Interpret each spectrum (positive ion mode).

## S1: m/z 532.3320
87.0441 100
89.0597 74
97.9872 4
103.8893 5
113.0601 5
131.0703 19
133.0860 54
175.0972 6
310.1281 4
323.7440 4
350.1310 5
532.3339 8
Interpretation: Fragments: 133.0860 C6H13O3+, 131.0703 C6H11O3+, 89.0597 C4H9O2+, 87.0441 C4H7O2+. Likely formula C23H46O12 ([M+NH4]+, ion C23H50NO12+). Confidence 0.95. It comes off at 300 s.
Structure candidates for C23H46O12 [M+NH4]+, most likely first: CCOC(=O)CCOCCOCCOCCOCCOCCOCCOCCOCCOCCO (13%); OCCOCCOCCOCCOCCOCCOCCOCCOCCOCCOCC1CO1 (9%); COCCOCCOCCOCCOCCOCCOCCOCCOCCOCCC(=O)OC (4%); something else (74%)

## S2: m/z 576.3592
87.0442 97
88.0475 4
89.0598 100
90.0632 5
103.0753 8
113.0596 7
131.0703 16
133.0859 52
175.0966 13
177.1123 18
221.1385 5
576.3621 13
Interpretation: Likely formula C25H50O13 ([M+NH4]+, ion C25H54NO13+). Confidence 0.96. It comes off at 319 s.
Structure candidates for C25H50O13 [M+NH4]+, most likely first: COCCOCCOCCOCCOCCOCCOCCOCCOCCOCCOCCC(=O)OC (5%); OCCOCCOCCOCCOCCOCCOCCOCCOCCOCCOCCOCC1CO1 (5%); CCOC(=O)CCOCCOCCOCCOCCOCCOCCOCCOCCOCCOCCO (5%); COCCOCCOCCOCCOCCOCCOCCOCCOCCOCCOCCOC(C)=O (3%); something else (82%)

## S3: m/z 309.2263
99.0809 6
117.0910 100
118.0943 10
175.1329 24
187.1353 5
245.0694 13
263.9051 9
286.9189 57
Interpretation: Fragments: 175.1329 C9H19O3+, 117.0910 C6H13O2+, 99.0809 C6H11O+. Likely formula C15H32O6 ([M+H]+, ion C15H33O6+). Class: Organooxygen compounds. Confidence 0.93. It comes off at 323 s.
Structure candidates for C15H32O6 [M+H]+, most likely first: PPG (5), CC(O)COC(C)COC(C)COC(C)COC(C)CO (28%); OCCCOCCCOCCCOCCCOCCCO (6%); CC(O)COCC(C)OC(C)COCC(C)OC(C)CO (4%); something else (62%)

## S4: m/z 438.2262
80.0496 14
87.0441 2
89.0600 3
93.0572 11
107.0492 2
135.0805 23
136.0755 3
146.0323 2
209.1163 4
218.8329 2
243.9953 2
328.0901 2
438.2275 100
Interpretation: Likely formula C26H32NO5 ([M]+, ion C26H32NO5+). Class: Benzene and substituted derivatives. Confidence 0.94. It comes off at 326 s.
Structure candidates for C26H32NO5 [M]+, most likely first: CC(C)(c1ccc(OCC(O)CO)cc1)c1ccc(OCC(O)C[n+]2ccccc2)cc1 (in silico) (20%); something else (80%)

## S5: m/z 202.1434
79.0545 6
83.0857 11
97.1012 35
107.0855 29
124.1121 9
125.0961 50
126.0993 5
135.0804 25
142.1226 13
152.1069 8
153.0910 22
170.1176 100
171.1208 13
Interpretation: Main product ions: 170.1176 C9H16NO2+, 153.0910 C9H13O2+, 135.0804 C9H11O+, 125.0961 C8H13O+, 107.0855 C8H11+, 97.1012 C7H13+. Likely formula C10H19NO3 ([M+H]+, ion C10H20NO3+). Class: Fatty Acyls. Confidence 0.99. It comes off at 337 s.
Structure candidates for C10H19NO3 [M+H]+, most likely first: methyl 9-amino-9-oxononanoate, COC(=O)CCCCCCCC(N)=O (42%); 10-amino-10-oxodecanoic acid, NC(=O)CCCCCCCCC(=O)O (3%); 8-amino-3,6-dimethyl-8-oxooctanoic acid, CC(CCC(C)CC(=O)O)CC(N)=O (3%); something else (52%)

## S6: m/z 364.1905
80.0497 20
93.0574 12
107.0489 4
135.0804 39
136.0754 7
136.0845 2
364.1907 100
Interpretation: Composition C23H26NO3+; not identified further. Class: Benzene and substituted derivatives. Confidence 0.98. It comes off at 384 s.

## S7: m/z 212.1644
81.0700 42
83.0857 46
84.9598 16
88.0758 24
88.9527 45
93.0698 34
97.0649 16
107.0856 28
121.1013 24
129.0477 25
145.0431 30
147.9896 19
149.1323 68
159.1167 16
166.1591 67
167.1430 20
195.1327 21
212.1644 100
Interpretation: Peaks explained: 166.1591 C11H20N+, 149.1323 C11H17+, 83.0857 C6H11+, 81.0700 C6H9+. Composition C12H22NO2+; not identified further. Confidence 1.00. It comes off at 400 s.
Structure candidates, most likely first: azacyclotridecane-2,13-dione, O=C1CCCCCCCCCCC(=O)N1 as [M+H]+ (16%); 12-amino-12-oxododecanoic acid, NC(=O)CCCCCCCCCCC(=O)O as [M+H-H2O]+ (in silico) (9%); something else (75%)

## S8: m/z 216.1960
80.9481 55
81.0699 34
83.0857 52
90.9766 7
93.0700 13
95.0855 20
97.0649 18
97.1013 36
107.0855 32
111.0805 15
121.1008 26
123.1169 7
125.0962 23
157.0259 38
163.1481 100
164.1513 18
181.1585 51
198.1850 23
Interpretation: Composition C12H26NO2+; not identified further. Confidence 1.00. It comes off at 406 s.
Structure candidates for C12H25NO2 [M+H]+, most likely first: 12-hydroxydodecanamide, NC(=O)CCCCCCCCCCCO (15%); 3-hydroxydodecanamide, CCCCCCCCCC(O)CC(N)=O (7%); something else (78%)

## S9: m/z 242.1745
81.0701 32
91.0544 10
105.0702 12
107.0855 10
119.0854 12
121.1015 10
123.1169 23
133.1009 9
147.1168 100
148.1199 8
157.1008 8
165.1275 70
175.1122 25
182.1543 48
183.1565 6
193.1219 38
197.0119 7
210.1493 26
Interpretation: Fragment formulas: 182.1543 C11H20NO+, 165.1275 C11H17O+, 147.1168 C11H15+. Likely formula C13H23NO3 ([M+H]+, ion C13H24NO3+). Class: Fatty Acyls. Confidence 0.95. It comes off at 463 s.

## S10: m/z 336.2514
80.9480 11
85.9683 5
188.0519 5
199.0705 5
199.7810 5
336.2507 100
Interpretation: Unassigned. It comes off at 479 s.

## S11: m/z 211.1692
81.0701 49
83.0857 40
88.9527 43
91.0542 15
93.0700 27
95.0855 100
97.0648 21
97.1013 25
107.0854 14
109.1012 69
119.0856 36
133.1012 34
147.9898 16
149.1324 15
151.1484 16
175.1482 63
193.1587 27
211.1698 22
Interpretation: Peaks explained: 175.1482 C13H19+, 133.1012 C10H13+, 109.1012 C8H13+, 95.0855 C7H11+, 83.0857 C6H11+, 81.0701 C6H9+. Composition C13H23O2+; not identified further. Confidence 1.00. It comes off at 490 s.

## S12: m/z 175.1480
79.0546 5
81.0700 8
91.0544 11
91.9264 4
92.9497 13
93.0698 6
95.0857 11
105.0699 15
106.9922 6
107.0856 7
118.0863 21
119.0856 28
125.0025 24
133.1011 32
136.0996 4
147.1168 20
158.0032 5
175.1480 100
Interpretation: Composition C13H19+; not identified further. Confidence 1.00. It comes off at 496 s.

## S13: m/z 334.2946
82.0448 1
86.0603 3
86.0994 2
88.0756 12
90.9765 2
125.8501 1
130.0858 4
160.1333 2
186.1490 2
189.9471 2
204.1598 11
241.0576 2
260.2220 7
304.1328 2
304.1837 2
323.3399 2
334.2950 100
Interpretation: Likely formula C18H39NO4 ([M+H]+, ion C18H40NO4+). Confidence 0.91. It comes off at 511 s.

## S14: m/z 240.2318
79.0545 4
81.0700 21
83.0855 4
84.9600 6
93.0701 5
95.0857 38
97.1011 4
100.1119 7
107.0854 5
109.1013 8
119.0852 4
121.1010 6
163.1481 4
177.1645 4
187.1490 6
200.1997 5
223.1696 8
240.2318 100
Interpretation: Peaks explained: 109.1013 C8H13+, 95.0857 C7H11+, 81.0700 C6H9+. Composition C15H30NO+; not identified further. Confidence 0.99. It comes off at 512 s.

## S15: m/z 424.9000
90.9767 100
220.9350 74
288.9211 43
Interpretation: No confident match or formula. It comes off at 513 s.

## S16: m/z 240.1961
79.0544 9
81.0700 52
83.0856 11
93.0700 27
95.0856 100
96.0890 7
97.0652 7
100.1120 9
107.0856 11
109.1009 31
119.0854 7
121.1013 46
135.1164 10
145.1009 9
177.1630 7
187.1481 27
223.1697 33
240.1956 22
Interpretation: Composition C14H26NO2+; not identified further. Confidence 0.99. It comes off at 514 s.

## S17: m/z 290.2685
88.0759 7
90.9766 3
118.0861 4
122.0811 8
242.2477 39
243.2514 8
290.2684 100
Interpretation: Peaks explained: 242.2477 C15H32NO+, 122.0811 C4H12NO3+. Composition C16H36NO3+; not identified further. Class: Organonitrogen compounds. Confidence 0.99. It comes off at 522 s.

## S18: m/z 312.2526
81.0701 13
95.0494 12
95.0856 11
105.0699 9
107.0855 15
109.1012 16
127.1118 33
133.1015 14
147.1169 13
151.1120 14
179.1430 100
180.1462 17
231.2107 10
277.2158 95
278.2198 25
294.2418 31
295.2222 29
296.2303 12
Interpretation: Assigned ions: 277.2158 C18H29O2+, 179.1430 C12H19O+. Composition C18H34NO3+; not identified further. Class: Hydroxy acids and derivatives. Confidence 1.00. It comes off at 547 s.

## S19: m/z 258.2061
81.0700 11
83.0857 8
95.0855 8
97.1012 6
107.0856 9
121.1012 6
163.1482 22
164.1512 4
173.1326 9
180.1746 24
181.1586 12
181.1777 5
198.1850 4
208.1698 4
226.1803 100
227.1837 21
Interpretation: Fragment formulas: 226.1803 C13H24NO2+, 180.1746 C12H22N+, 163.1482 C12H19+. Likely formula C14H27NO3 ([M+H]+, ion C14H28NO3+). Class: Fatty Acyls. Confidence 0.98. It comes off at 548 s.
Structure candidates for C14H27NO3 [M+H]+, most likely first: COC(=O)CCCCCCCCCCCC(N)=O (in silico) (9%); 14-amino-14-oxotetradecanoic acid, NC(=O)CCCCCCCCCCCCC(=O)O (in silico) (3%); something else (88%)

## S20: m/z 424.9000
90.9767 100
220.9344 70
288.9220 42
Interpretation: No annotation. It comes off at 557 s.

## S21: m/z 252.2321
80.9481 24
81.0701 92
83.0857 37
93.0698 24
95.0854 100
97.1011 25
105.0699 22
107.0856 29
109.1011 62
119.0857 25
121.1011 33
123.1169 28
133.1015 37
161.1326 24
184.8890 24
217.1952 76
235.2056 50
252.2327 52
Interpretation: Composition C16H30NO+; not identified further. Confidence 1.00. It comes off at 566 s.

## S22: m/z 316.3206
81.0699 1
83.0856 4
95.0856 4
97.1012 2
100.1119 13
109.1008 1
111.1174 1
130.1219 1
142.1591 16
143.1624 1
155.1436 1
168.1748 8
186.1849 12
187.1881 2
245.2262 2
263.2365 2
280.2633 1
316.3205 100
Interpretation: Fragment formulas: 142.1591 C9H20N+, 100.1119 C6H14N+. Likely formula C19H41NO2 ([M+H]+, ion C19H42NO2+). Confidence 0.95. It comes off at 568 s.
Structure candidates for C19H41NO2 [M+H]+, most likely first: 1-(dibutylamino)-3-octoxypropan-2-ol, CCCCCCCCOCC(O)CN(CCCC)CCCC (41%); something else (59%)

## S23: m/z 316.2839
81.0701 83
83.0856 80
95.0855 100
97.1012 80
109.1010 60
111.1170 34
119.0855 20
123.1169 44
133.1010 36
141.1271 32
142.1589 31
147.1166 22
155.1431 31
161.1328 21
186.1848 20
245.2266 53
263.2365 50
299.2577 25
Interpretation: Fragments: 97.1012 C7H13+, 95.0855 C7H11+, 83.0856 C6H11+, 81.0701 C6H9+. Composition C18H38NO3+; not identified further. Confidence 1.00. It comes off at 569 s.

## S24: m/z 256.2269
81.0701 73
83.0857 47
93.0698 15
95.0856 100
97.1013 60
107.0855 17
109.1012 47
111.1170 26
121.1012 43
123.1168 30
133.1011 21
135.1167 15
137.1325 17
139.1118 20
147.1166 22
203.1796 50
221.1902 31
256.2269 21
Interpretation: Composition C15H30NO2+; not identified further. Confidence 0.99. It comes off at 578 s.

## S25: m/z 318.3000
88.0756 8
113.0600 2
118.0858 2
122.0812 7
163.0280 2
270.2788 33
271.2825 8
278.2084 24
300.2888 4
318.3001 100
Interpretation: Composition C18H40NO3+; not identified further. Confidence 0.99. It comes off at 578 s.
Structure candidates for C18H39NO3 [M+H]+, most likely first: N,N-bis(2-hydroxyethyl)tetradecan-1-amine oxide, CCCCCCCCCCCCCC[N+]([O-])(CCO)CCO (27%); something else (73%)

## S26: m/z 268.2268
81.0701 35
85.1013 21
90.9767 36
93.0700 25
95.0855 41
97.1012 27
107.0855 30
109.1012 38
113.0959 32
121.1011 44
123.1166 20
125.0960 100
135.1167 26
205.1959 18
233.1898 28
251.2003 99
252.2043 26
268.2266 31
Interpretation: Fragments: 251.2003 C16H27O2+, 125.0960 C8H13O+. Composition C16H30NO2+; not identified further. Confidence 0.99. It comes off at 578 s.

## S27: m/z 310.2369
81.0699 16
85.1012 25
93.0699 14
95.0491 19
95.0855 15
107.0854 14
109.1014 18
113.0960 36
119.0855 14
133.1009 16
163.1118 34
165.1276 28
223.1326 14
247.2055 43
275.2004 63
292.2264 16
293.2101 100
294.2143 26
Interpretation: Composition C18H32NO3+; not identified further. Confidence 0.99. It comes off at 585 s.

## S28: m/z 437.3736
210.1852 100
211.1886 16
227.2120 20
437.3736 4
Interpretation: Composition C26H49N2O3+; not identified further. Confidence 0.98. It comes off at 589 s.

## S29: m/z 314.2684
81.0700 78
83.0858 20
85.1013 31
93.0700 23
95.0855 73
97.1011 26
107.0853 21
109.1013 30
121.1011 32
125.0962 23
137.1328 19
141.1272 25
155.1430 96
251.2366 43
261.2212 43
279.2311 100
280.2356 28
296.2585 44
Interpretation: Composition C18H36NO3+; not identified further. Confidence 1.00. It comes off at 591 s.

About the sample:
MS platform: Q Exactive
Method: positive mode
Run type: blank
Title: Marine DOM Hawaii K-Bay Survey
